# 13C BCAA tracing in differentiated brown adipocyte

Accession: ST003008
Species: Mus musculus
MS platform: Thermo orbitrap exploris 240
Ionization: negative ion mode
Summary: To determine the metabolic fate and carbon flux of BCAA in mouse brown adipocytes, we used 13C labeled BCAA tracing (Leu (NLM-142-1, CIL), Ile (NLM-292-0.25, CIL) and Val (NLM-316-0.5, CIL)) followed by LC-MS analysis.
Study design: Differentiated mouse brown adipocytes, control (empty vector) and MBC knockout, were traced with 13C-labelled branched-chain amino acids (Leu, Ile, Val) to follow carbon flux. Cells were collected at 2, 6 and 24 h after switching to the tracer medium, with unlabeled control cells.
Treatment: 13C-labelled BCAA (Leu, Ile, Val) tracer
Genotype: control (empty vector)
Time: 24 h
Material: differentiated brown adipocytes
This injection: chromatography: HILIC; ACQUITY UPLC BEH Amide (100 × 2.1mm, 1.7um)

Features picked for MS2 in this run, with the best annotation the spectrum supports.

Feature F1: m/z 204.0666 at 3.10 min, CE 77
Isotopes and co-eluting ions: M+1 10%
61.9883=114
72.9931=227 C2HO3-
75.0636=37
116.0506=271 C8H6N- from *c1c[nH]c2ccccc12
122.0725=422
128.0506=107 C9H6N- from *Cc1c[nH]c2ccccc12
130.0663=130 C9H8N- from *Cc1c[nH]c2ccccc12
132.0455=57 C8H6NO-
142.0663=241 C10H8N-
144.0455=57 C9H6NO-
158.0611=835 C10H8NO-
186.0561=307 C11H8NO2-
204.0666=1000 C11H10NO3- (precursor)
-> Level 2: Indolelactic acid | C11H11NO3 | [M-H]- | O=C(O)C(O)Cc1c[nH]c2ccccc12. Class: Indoles and derivatives.

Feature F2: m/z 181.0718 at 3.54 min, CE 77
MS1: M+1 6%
41.9986=75
59.0139=1000 C2H3O2-
95.0052=61
121.0509=71 C4H9O4-
149.8796=70
153.0490=61
-> C6H13O6-; most likely C6H14O6 as [M-H]-. No structure assigned.
Ranked candidates for C6H14O6 [M-H]-: Mannitol, OCC(O)C(O)C(O)C(O)CO: 12%; other: 88%

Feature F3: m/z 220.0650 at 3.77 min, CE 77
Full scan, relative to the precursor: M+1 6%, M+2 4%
59.0139=65 C2H3O2-
61.9884=739
71.0140=130 C3H3O2-
98.0249=61 C4H4NO2-
99.0283=54 C5H7S-
108.9984=46
128.0720=305 C6H10NO2-
136.1078=140
148.0441=91 C5H10NO2S-
172.0619=240 C7H10NO4-
176.0751=124 C7H14NO2S-
220.0650=1000 C8H14NO4S- (precursor)
-> Ion formula C8H14NO4S-; adduct and structure open. Likely class: Carboxylic acids and derivatives.

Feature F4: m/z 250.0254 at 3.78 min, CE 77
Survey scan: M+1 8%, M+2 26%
61.9884=242
74.0248=1000 C2H4NO2-
80.9654=66
192.0668=430 C10H10NO3-
-> Ion formula C10H10ClNNaO3-; adduct and structure open. This ion alone may not settle the call.

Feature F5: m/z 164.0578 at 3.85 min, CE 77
41.9986=203 CNO-
61.9885=120
63.9626=49
66.0100=137
90.0099=203 C4N3-
106.0287=146 C4H2N4-•
107.0126=84
117.0209=141
119.9962=66
121.0522=159 C5H5N4-
134.0236=972
146.1841=45
147.0317=81
149.0349=92
164.0579=1000 C6H6N5O- (precursor)
-> Ion formula C6H6N5O-; adduct and structure open. Likely class: Imidazopyrimidines.

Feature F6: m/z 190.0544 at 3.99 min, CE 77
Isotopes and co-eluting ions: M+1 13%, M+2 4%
46.9961=1000 CH3S-
61.9884=42
66.0098=46
84.0455=137 C4H6NO-
98.0612=102 C5H8NO-
112.0406=57 C5H6NO2-
119.0364=103
142.0511=433 C6H8NO3-
144.8665=67
147.0313=559
148.0151=62
148.0439=522 C5H10NO2S-
190.0539=244 C7H12NO3S- (precursor)
-> Ion formula C7H12NO3S-; adduct and structure open. Likely class: Carboxylic acids and derivatives.

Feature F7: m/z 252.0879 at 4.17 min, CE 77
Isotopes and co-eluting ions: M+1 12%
57.9757=124
61.9883=578
69.0573=107
88.0404=1000 C3H6NO2-
102.0615=100
107.0505=129 C7H7O-
119.0504=139 C8H7O-
190.0373=253
208.0986=271 C11H14NO3-
252.0877=657 C12H14NO5- (precursor)
-> Ion formula C12H14NO5-; adduct and structure open. Likely class: Carboxylic acids and derivatives.

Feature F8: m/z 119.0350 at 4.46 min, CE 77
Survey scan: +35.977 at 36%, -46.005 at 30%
44.9983=96 CHO2-
59.0139=34 C2H3O2-
61.9884=376
72.9932=667 C2HO3-
73.0296=48 C3H5O2-
75.0088=91 C2H3O3-
76.9702=63
119.0352=1000 C4H7O4- (precursor)
-> Ion formula C4H7O4-; adduct and structure open.

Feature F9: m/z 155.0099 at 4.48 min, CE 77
41.9986=163 CNO-
59.0139=275 C2H3O2-
61.9884=147
111.0201=1000 C4H3N2O2-
112.9232=40
-> Ion formula C5H3N2O4-; adduct and structure open.

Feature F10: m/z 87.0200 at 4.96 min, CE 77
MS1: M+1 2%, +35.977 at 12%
41.0033=39
41.0145=49
41.9986=26 CNO-
43.0190=30
43.0302=33
59.0139=19
61.0240=13
87.0201=1000 C2H3N2O2- (precursor)
-> Ion formula C2H3N2O2-; adduct and structure open.

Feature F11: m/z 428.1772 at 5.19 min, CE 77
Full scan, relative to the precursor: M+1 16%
61.9885=109
71.0140=89 C3H3O2-
71.0503=43 C4H7O-
88.0404=934 C3H6NO2-
146.0824=448 C6H12NO3-
218.1034=1000 C9H16NO5-
-> Tentative composition C16H30NO12-.

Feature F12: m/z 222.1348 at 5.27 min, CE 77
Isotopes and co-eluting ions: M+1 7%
59.0139=1000 C2H3O2-
61.9883=254
-> Ion formula C9H20NO5-; adduct and structure open.

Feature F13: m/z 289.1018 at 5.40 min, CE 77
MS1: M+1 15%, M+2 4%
61.9885=490
87.0276=761 C4H7S-
131.0175=573 C5H7O2S-
148.0444=222 C5H10NO2S-
156.0694=617 C10H8N2-•
157.0773=1000 C10H9N2-
171.0932=778 C11H11N2-
177.2210=177
-> Tentative composition C15H17N2O2S-. This ion alone may not settle the call.

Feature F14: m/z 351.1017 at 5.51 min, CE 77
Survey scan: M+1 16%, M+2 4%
61.9884=167
82.0173=71
83.0252=42 C3H3N2O-
117.0349=43 C8H5O-
137.0725=99 C7H9N2O-
229.1348=1000 C14H17N2O-
-> Ion formula C16H19N2O5S-; adduct and structure open.

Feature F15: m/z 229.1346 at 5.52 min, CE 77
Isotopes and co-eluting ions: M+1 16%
50.0077=61
61.9884=126
82.0173=983 C3H2N2O-•
83.0251=575 C3H3N2O-
91.0554=290 C7H7-
93.0347=74 C6H5O-
106.9947=57
117.0347=390 C8H5O-
137.0722=1000 C7H9N2O-
158.0613=109 C10H8NO-
167.9109=55
229.1348=538 C14H17N2O- (precursor)
-> Ion formula C14H17N2O-; adduct and structure open.

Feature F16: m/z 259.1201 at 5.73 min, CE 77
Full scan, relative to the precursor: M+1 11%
81.0459=41 C4H5N2-
108.0567=1000 C5H6N3-
110.0723=93 C5H8N3-
138.0560=173 C7H8NO2-
259.1198=122 C13H15N4O2- (precursor)
-> C13H15N4O2-; most likely C13H16N4O2 as [M-H]-. No structure assigned.

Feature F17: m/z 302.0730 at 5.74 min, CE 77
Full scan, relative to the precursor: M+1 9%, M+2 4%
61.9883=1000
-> Tentative composition C8H16NO11-. This ion alone may not settle the call.

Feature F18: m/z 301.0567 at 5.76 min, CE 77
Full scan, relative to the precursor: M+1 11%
55.0190=65 C3H3O-
57.0346=63 C3H5O-
59.0139=473 C2H3O2-
61.9883=603
68.9983=60 C3HO2-
71.0139=483 C3H3O2-
72.9931=108 C2HO3-
75.0088=221 C2H3O3-
85.0295=784 C4H5O2-
87.0087=177 C3H3O3-
89.0244=189 C3H5O3-
95.0140=197 C5H3O2-
97.0296=200 C5H5O2-
99.0088=372 C4H3O3-
103.0038=120 C3H3O4-
113.0244=916 C5H5O3-
115.0037=70 C4H3O4-
117.0194=199 C4H5O4-
125.0244=1000 C6H5O3-
129.0195=136 C5H5O4-
175.0249=70 C6H7O6-
301.0567=107 C12H13O9- (precursor)
-> Ion formula C12H13O9-; adduct and structure open. Likely class: Organooxygen compounds.

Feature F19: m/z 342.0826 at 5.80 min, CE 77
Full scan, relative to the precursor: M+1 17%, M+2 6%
59.0138=105 C2H3O2-
61.9884=48
71.0139=113 C3H3O2-
75.0088=49 C2H3O3-
85.0295=207 C4H5O2-
95.0139=49 C5H3O2-
99.0088=89 C4H3O3-
108.0456=98 C6H6NO-
113.0245=365 C5H5O3-
136.0404=85 C7H6NO2-
138.0561=423 C7H8NO2-
166.0509=1000 C8H8NO3-
175.0247=76 C6H7O6-
342.0826=76 C14H16NO9- (precursor)
-> C14H16NO9-; most likely C14H17NO9 as [M-H]-. No structure assigned. Likely class: Organooxygen compounds.

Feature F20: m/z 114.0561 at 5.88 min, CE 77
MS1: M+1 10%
41.9985=5 CNO-
66.0349=13 C4H4N-
68.9957=8
69.9991=8
71.0138=6 C3H3O2-
86.0247=9 C3H4NO2-
114.0561=1000 C5H8NO2- (precursor)
-> [M-H]- of C5H9NO2: Proline, O=C(O)C1CCCN1. Likely class: Carboxylic acids and derivatives.
Ranked candidates for C5H9NO2 [M-H]-: Proline, O=C(O)C1CCCN1: 97%; other: 3%
